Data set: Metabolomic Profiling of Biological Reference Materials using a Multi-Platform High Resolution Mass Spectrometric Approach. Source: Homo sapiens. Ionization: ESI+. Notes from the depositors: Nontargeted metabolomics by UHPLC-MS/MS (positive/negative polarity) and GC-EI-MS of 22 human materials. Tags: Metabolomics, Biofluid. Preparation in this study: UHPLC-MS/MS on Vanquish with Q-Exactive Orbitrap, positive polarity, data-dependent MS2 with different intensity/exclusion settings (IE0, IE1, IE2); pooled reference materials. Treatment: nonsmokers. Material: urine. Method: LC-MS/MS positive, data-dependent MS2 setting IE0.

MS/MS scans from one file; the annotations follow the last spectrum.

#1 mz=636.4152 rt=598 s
87.0441=113 C4H7O2+,89.0597=999 C4H9O2+,107.0702=27,131.0703=55 C6H11O3+,133.0860=889 C6H13O3+,175.0966=39,177.1122=309 C8H17O4+,221.1384=56 C10H21O5+,283.1749=26,591.3585=130 C26H55O14+ (C2H7N lost),636.4157=185 precursor
#2 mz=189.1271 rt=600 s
81.0699=132 C6H9+,121.0647=999 C8H9O+ (C5H8 lost),143.0858=21,147.0804=46 C10H11O+ (C3H6 lost),161.0960=44 C11H13O+ (C2H4 lost),189.1272=321 precursor
#3 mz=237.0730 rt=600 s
81.0698=16 C6H9+,85.0283=37 C4H5O2+,95.0855=79 C7H11+,109.1012=64 C8H13+,111.0052=153 C3H4NaO3+,121.1009=38,123.1168=25,137.1328=19,149.0572=101 C7H10NaO2+ (C3H4O3 lost),177.1638=15,191.1192=32,219.1378=15,219.1742=16,237.0732=999 precursor
#4 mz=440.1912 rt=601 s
72.0443=150 C3H6NO+,187.1117=999 C13H15O+,246.1485=540 C15H20NO2+,264.1591=912 C15H22NO3+,440.1918=60 precursor
#5 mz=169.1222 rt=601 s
67.0543=110 C5H7+,69.0700=84 C5H9+,71.0492=256 C4H7O+ (C6H10O lost),71.0856=196 C5H11+ (C5H6O2 lost),81.0698=206 C6H9+ (C4H8O2 lost),85.0283=83 C4H5O2+ (C6H12 lost),99.0804=185 C6H11O+ (C4H6O lost),105.0699=58 C8H9+ (C2H8O2 lost),107.0854=86 C8H11+ (C2H6O2 lost),109.0649=72 C7H9O+ (C3H8O lost),109.1011=258 C8H13+ (C2H4O2 lost),123.1167=102 C9H15+ (CH2O2 lost),133.1011=112 C10H13+ (2 H2O lost),141.1273=999 C9H17O+ (CO lost)

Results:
1 (636.4152): C28H62NO14+; most likely C28H58O14 as [M+NH4]+. No structure assigned. Likely class: Organooxygen compounds. Confidence 0.94.
Chance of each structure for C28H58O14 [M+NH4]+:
CCOCCOCCOCCOCCOCCOCCOCCOCCOCCOCCOCCOCCOCCO: 0.19
OCCOCCOCCOCCOCCOCCOCCCCOCCOCCOCCOCCOCCOCCO (in silico): 0.13
not listed: 0.68
2 (189.1271): Composition C13H17O+; not identified further. Likely class: Phenol ethers. Confidence 0.99.
3 (237.0730): C10H14NaO5+; most likely C10H14O5 as [M+Na]+. No structure assigned. Confidence 0.98.
4 (440.1912): Composition C21H30NO9+; not identified further. Likely class: Organooxygen compounds.
5 (169.1222): Composition C10H17O2+; not identified further.
